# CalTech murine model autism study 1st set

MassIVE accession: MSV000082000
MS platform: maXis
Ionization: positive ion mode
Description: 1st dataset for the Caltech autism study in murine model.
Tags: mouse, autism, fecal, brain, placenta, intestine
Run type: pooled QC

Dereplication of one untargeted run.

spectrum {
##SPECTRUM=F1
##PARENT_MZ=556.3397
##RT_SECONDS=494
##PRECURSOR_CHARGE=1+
556.3399   999 C29H51NO7P+ precursor; 415.3217   296 C27H43O3+;
384.3296   140; 142.0223   70;
197.1456   66; 231.0934   66;
173.1571   64; 416.3428   62;
458.2699   62; 82.9457   60;
321.9263   53; 378.2797   53 C26H36NO+;
170.0379   49; 225.0222   49
}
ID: lysophosphatidylethanolamine; LPE 24:5; C29H50NO7P; [M+H]+.

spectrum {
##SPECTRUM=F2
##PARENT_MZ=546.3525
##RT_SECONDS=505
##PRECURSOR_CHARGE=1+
546.3528   999 C26H54NNaO7P+ precursor; 487.2777   580 C23H45NaO7P+;
104.1074   342 C5H14NO+; 488.2814   120;
341.3062   103 C21H41O3+; 543.3493   98;
146.9813   61 C2H5NaO4P+; 184.0695   47;
461.2600   46; 544.3397   44;
524.3713   36; 247.2032   33;
543.8583   32; 444.2525   30
}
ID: [M+Na]+ of C26H54NO7P. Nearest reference: LPC 18:0; the fit is partial. Branching and the place of the chain on the backbone are not determined. Compound class: lysophosphatidylcholine.

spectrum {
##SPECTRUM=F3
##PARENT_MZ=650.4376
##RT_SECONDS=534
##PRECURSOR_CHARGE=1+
184.0736   999 C5H15NO4P+; 650.4391   659 C33H65NO9P+ precursor;
125.0023   69; 234.9757   43;
155.0984   33
}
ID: Ion formula C33H65NO9P+; adduct and structure open. Class: Glycerophospholipids.

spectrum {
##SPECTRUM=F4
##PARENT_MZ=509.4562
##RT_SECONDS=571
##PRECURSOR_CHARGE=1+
255.2310   999 C16H31O2+; 237.2201   740 C16H29O+;
219.2100   285 C16H27+; 473.4303   229;
83.0863   172 C6H11+; 121.1007   160 C9H13+;
95.0817   113; 220.2131   113;
135.1140   101; 137.1412   97;
153.1259   90; 197.0222   85;
123.1222   82; 133.0908   82
}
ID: Ion formula C32H61O4+; adduct and structure open. Class: Fatty Acyls.

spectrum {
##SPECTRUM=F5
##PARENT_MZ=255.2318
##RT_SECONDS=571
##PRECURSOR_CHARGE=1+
237.2199   999 C16H29O+; 219.2097   783 C16H27+;
255.2312   752 C16H31O2+ precursor; 121.1008   429 C9H13+;
238.2230   379; 199.1681   341 C12H23O2+;
167.1403   313; 139.1103   282;
149.1339   276; 93.0710   263;
157.1202   254; 135.1157   247 C10H15+;
163.1465   247; 111.0805   244 C7H11O+
}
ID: Ion formula C16H31O2+; adduct and structure open.

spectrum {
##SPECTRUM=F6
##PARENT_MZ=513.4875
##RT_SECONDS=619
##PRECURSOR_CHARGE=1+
239.2369   999 C16H31O+; 257.2483   659 C16H33O2+;
275.2585   284 C16H35O3+; 240.2422   155;
258.2505   132; 95.0859   61 C7H11+;
109.1023   59 C8H13+; 83.0856   49 C6H11+;
85.1014   45 C6H13+; 81.0702   37;
125.1297   35; 113.1336   35;
97.1015   31
}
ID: Ion formula C32H65O4+; adduct and structure open. Class: Fatty Acyls.

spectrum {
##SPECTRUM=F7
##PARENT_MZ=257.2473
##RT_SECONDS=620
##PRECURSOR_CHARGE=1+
257.2475   999 C16H33O2+ precursor; 85.1017   92 C6H13+;
89.0595   67; 97.1019   48 C7H13+;
159.1354   37; 103.0735   35;
83.0855   32 C6H11+; 123.1177   32 C9H15+;
125.0928   26; 107.0705   18;
181.1564   17; 101.0591   17 C5H9O2+;
131.1054   16 C7H15O2+; 95.0850   15 C7H11+
}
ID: Ion formula C16H33O2+; adduct and structure open. May be an in-source fragment.

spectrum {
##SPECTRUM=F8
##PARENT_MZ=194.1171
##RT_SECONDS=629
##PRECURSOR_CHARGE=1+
194.1176   999 C11H16NO2+ precursor; 135.0432   352 C8H7O2+;
89.0599   156; 151.0998   144 C9H13NO+•;
183.9622   100; 133.9324   96;
107.0701   92; 187.9576   88;
190.9882   84
}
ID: Ion C11H16NO2+, likely [M+H]+ of C11H15NO2; structure open.
Ranked candidates for C11H15NO2 [M+H]+: 1,3-Benzodioxolylbutanamine, CCC(N)Cc1ccc2c(c1)OCO2: 0.14; N-(1,3-benzodioxol-5-ylmethyl)propan-2-amine, CC(C)NCc1ccc2c(c1)OCO2: 0.03; CC(N)CCc1ccc2cc1OCO2: 0.03; none of these: 0.80

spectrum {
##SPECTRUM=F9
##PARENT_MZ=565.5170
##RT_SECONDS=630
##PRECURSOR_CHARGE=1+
283.2624   999 C18H35O2+; 265.2535   774 C18H33O+;
547.5047   253 C36H67O3+; 284.2677   198;
247.2419   190 C18H31+; 266.2503   149;
529.5038   108; 121.1004   84 C9H13+;
167.1431   82 C11H19O+; 177.1633   82 C13H21+;
179.1815   80; 129.0918   78 C7H13O2+;
97.1011   77 C7H13+; 135.1189   77
}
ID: Ion formula C36H69O4+; adduct and structure open.

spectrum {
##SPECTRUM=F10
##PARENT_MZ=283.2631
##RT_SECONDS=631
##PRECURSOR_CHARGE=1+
265.2521   999 C18H33O+; 283.2620   538 C18H35O2+ precursor;
247.2447   428; 153.1267   364 C10H17O+;
135.1159   280 C10H15+; 181.1603   254;
185.1567   249; 167.1444   232;
121.1001   216 C9H13+; 157.1199   213;
97.1010   202 C7H13+; 83.0850   191 C6H11+;
266.2530   171; 139.1133   156
}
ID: Ion formula C18H35O2+; adduct and structure open.

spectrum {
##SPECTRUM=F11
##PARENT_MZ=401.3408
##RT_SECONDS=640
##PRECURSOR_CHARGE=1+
401.3395   999 C27H45O2+ precursor; 383.3293   334 C27H43O+;
175.1129   95 C12H15O+; 213.1584   50;
135.1164   48 C10H15+; 95.0818   45;
384.3397   44 C27H44O+•; 385.3365   43;
395.3648   43; 193.1933   41;
91.0574   31; 189.1034   31;
131.0861   29 C10H11+; 147.1124   29
}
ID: Ion formula C27H45O2+; adduct and structure open. Class: Steroids and steroid derivatives.
Ranked candidates for C27H44O2 [M+H]+: 7-Dehydrocholesterol 5,6-oxide, CC(C)CCCC(C)C1CCC2C3=CC4OC45CC(O)CCC5(C)C3CCC21C: 0.10; cholesta-5,7-dien-3beta,25-diol, CC(CCCC(C)(C)O)C1CCC2C3=CC=C4CC(O)CCC4(C)C3CCC21C: 0.07; Calcidiol, C=C1CCC(O)CC1=CC=C1CCCC2(C)C1CCC2C(C)CCCC(C)(C)O: 0.06; none of these: 0.77

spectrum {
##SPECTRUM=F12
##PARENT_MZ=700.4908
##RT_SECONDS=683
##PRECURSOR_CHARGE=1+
184.0733   999 C5H15NO4P+; 700.4894   314 C38H71NO8P+ precursor;
86.0970   95 C5H12N+; 125.0007   60 C2H6O4P+;
185.0777   47; 80.9493   43;
184.0358   32; 117.9682   31
}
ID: PC 30:3, C38H70NO8P, [M+H]+; phosphatidylcholine by its class-specific fragments.

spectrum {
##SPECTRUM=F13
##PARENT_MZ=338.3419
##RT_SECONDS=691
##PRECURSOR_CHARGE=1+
338.3412   999 C22H44NO+ precursor; 321.3150   116 C22H41O+;
97.1002   49 C7H13+; 303.3048   48 C22H39+;
111.1178   39 C8H15+; 83.0852   29 C6H11+;
114.0923   28 C6H12NO+; 322.3176   25;
95.0839   24; 121.1014   22 C9H13+;
81.0699   21 C6H9+; 135.1166   21 C10H15+;
109.1022   18 C8H13+; 198.1875   16
}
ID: Ion C22H44NO+, likely [M+H]+ of C22H43NO; structure open. Class: Fatty Acyls.

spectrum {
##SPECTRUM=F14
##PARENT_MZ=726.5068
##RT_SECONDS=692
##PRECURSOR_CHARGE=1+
184.0732   999 C5H15NO4P+; 726.5093   419 C40H73NO8P+ precursor;
185.0767   78; 260.2482   31
}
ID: phosphatidylcholine; PC 32:4; C40H72NO8P; [M+H]+. Only the total of carbons and double bonds is known.

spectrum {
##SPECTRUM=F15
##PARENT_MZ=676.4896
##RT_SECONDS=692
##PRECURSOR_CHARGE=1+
184.0736   999 C5H15NO4P+; 676.4861   306 C36H71NO8P+ precursor;
338.3394   124 C22H44NO+; 185.0751   56;
339.3582   39; 313.2749   36;
124.9955   34; 226.0472   30
}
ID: PC 28:1, C36H70NO8P, [M+H]+; phosphatidylcholine by its class-specific fragments.

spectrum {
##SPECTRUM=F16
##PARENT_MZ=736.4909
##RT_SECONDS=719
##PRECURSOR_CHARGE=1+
595.4708   999 C39H63O4+; 736.4924   634 C41H71NO8P+ precursor;
596.4763   455; 597.4778   60;
354.2758   44 C17H41NO4P+; 184.0721   33
}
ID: [M+H]+ of PE 36:6, C41H70NO8P (rule-based lipid annotation).

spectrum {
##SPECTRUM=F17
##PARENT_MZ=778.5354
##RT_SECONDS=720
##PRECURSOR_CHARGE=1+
184.0732   999 C5H15NO4P+; 778.5341   166 C44H77NO8P+ precursor;
776.5814   118; 693.9946   83;
185.0764   49; 775.5635   39;
183.1229   30
}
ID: phosphatidylcholine; PC 36:6; C44H76NO8P; [M+H]+. Only the total of carbons and double bonds is known.

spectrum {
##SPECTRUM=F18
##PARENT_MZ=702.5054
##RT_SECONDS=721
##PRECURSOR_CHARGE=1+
184.0738   999 C5H15NO4P+; 702.5068   641 C38H73NO8P+ precursor;
185.0768   79; 698.9571   61;
699.4600   51; 125.0012   50
}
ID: Level 3: PC 30:2 | C38H72NO8P | [M+H]+.

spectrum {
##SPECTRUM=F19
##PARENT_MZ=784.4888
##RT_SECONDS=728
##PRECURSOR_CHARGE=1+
184.0741   999; 784.4906   513 C43H72NNaO8P+ precursor;
643.4700   308; 780.5447   277;
164.0096   229; 185.0759   201;
741.4350   132 C40H65NNaO8P+•; 782.5322   128;
644.4840   123; 781.5394   97;
742.4476   90; 621.4626   68;
413.2106   63; 645.4689   62
}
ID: Ion formula C43H72NNaO8P+; adduct and structure open. Class: Glycerophospholipids. Another ion of the same compound would help confirm this.

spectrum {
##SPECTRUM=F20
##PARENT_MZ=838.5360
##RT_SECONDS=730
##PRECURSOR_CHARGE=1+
697.5180   999 C47H69O4+; 838.5374   401 C49H77NO8P+ precursor;
698.5350   295; 807.9989   104;
699.5312   103; 119.0849   92 C9H11+;
161.1332   84 C12H17+; 93.0685   81;
354.2757   75 C17H41NO4P+; 143.0867   71;
131.0851   63 C10H11+; 834.5123   62;
603.1407   58; 697.4221   53 C41H62O7P+
}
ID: phosphatidylethanolamine; PE 44:11; C49H76NO8P; [M+H]+. Sum composition; the individual chains are not resolved.

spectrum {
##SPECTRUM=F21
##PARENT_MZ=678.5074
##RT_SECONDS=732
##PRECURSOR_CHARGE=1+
184.0731   999 C5H15NO4P+; 678.5074   672 C36H73NO8P+ precursor;
185.0758   56; 124.9999   31
}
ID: Ion C36H73NO8P+, likely [M+H]+ of C36H72NO8P; structure open. Class: Glycerophospholipids.

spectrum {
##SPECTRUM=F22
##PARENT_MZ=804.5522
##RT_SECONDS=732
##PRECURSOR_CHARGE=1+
184.0731   999 C5H15NO4P+; 804.5541   259 C46H79NO8P+ precursor;
185.0758   54; 801.5137   47;
800.5127   45; 305.9818   43;
306.9831   41; 800.4106   38;
124.9996   38; 801.4214   33;
802.5414   32; 801.5660   31
}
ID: Fragments are those of a phosphatidylcholine. Mass fits PC 38:7, C46H78NO8P, as [M+H]+. Sum composition; the individual chains are not resolved.

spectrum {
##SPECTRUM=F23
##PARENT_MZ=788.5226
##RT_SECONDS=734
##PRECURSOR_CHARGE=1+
647.5040   999 C43H67O4+; 788.5281   504 C45H75NO8P+ precursor;
648.5081   319; 184.0736   187 C5H15NO4P+;
649.5136   89; 337.2786   58;
354.2793   53 C24H36NO+; 306.2793   44 C20H36NO+;
384.2845   42 C18H43NO5P+; 131.0855   39;
87.0435   32; 119.0835   31;
264.2392   30
}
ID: Ion formula C45H75NO8P+; adduct and structure open. Class: Glycerophospholipids.

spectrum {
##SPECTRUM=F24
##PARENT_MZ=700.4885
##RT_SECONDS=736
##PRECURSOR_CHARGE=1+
700.4875   999 C36H72NNaO8P+ precursor; 184.0735   813;
146.9820   531 C2H5NaO4P+; 641.4146   240 C33H63NaO8P+;
495.4426   208 C31H59O4+; 517.4172   165;
518.4245   155; 698.4579   125;
642.4178   94; 496.4429   82;
164.9992   77; 211.2071   73 C14H27O+;
299.0608   71; 371.1053   64
}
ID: Ion formula C36H72NNaO8P+; adduct and structure open. Class: Glycerophospholipids.

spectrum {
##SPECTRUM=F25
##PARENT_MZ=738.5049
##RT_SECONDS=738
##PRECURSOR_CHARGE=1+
597.4867   999 C39H65O4+; 738.5067   510 C41H73NO8P+ precursor;
598.4882   371; 311.2583   273 C19H35O3+;
599.4933   73; 184.0719   60 C5H15NO4P+;
312.2666   51 C22H34N+; 203.1790   46 C15H23+;
330.2815   43; 735.4678   43;
133.1003   38; 135.1184   32;
600.4924   30
}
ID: Ion formula C41H73NO8P+; adduct and structure open. Class: Glycerophospholipids.

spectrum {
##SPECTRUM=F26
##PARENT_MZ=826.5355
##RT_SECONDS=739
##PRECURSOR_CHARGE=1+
826.5331   999 C46H78NNaO8P+ precursor; 184.0744   521;
643.4639   398; 767.4625   232 C43H69NaO8P+;
146.9815   218 C2H5NaO4P+; 644.4714   186;
305.9814   152; 768.4699   82 C43H70NaO8P+•;
621.4958   81; 824.5322   67;
824.5706   64; 303.9875   63;
545.4847   63; 185.0791   57
}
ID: Ion formula C46H78NNaO8P+; adduct and structure open. Class: Glycerophospholipids. Another ion of the same compound would help confirm this.

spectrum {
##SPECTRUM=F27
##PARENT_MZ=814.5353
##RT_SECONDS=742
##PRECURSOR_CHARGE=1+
673.5175   999 C45H69O4+; 814.5397   511 C47H77NO8P+ precursor;
184.0740   406 C5H15NO4P+; 674.5244   288 C41H73NO4P+;
387.2909   266 C25H39O3+; 700.4896   229;
121.0992   143; 669.4965   143;
811.4697   129; 675.5234   125;
99.0805   104 C6H11O+; 671.5062   100 C45H67O4+;
726.5073   100; 203.1779   93 C15H23+
}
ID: Ion formula C47H77NO8P+; adduct and structure open.

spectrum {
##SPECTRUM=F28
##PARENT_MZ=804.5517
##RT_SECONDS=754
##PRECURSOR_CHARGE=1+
184.0723   999 C5H15NO4P+; 804.5494   292 C46H79NO8P+ precursor;
802.5319   287; 146.9825   106;
743.4620   105; 619.4672   90;
185.0761   81; 744.4683   52;
620.4756   40; 86.0954   34
}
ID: Ion C46H79NO8P+, likely [M+H]+ of C46H78NO8P; structure open. Class: Glycerophospholipids.

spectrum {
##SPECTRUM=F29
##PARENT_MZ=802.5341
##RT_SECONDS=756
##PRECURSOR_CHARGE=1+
184.0735   999; 802.5370   558 C44H78NNaO8P+ precursor;
619.4689   275; 743.4594   134 C41H69NaO8P+;
146.9801   126; 620.4698   82;
744.4520   65 C40H68NNaO8P+; 185.0771   56;
283.9989   54; 305.9830   50;
86.0963   45 C5H12N+; 743.4106   42
}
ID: Ion formula C44H78NNaO8P+; adduct and structure open. Class: Glycerophospholipids.

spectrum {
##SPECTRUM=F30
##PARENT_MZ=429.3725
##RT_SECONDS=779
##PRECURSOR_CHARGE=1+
429.3735   999 C29H49O2+ precursor; 165.0917   316 C10H13O2+;
191.1056   62 C12H15O2+; 427.3060   59;
219.1386   54 C14H19O2+; 177.0913   51 C11H13O2+;
163.1123   49 C11H15O+; 205.1230   39 C13H17O2+;
137.0934   36; 261.1873   34;
166.0938   32; 247.1690   29 C16H23O2+;
175.1135   24; 149.0978   20
}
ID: Ion formula C29H49O2+; adduct and structure open.

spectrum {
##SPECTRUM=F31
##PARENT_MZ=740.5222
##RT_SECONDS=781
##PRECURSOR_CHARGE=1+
599.5041   999 C39H67O4+; 740.5192   565 C41H75NO8P+ precursor;
600.5068   417; 313.2726   228 C19H37O3+;
601.5071   124; 239.2354   62 C16H31O+;
117.0684   56; 95.0867   44;
163.1507   44; 249.1832   41 C16H25O2+;
737.5087   41; 361.2752   39;
83.0862   38; 282.2836   38
}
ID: Lipid: PE 36:4 (C41H74NO8P, [M+H]+).

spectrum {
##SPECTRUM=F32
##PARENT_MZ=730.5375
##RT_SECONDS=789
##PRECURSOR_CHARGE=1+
184.0732   999 C5H15NO4P+; 730.5376   347 C40H77NO8P+ precursor;
185.0761   42; 125.0006   38
}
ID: Ion C40H77NO8P+, likely [M+H]+ of C40H76NO8P; structure open.

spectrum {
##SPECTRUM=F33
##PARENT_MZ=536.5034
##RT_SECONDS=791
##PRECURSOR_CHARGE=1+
262.2523   999 C18H32N+; 518.4935   473 C34H64NO2+;
519.4942   195; 263.2581   177;
280.2636   140 C18H34NO+; 500.4863   82;
250.2520   80 C17H32N+; 256.2623   47 C16H34NO+;
282.2785   41 C18H36NO+; 251.2551   33
}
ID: Ion C34H66NO3+, likely [M+H]+ of C34H65NO3; structure open. Class: Sphingolipids.
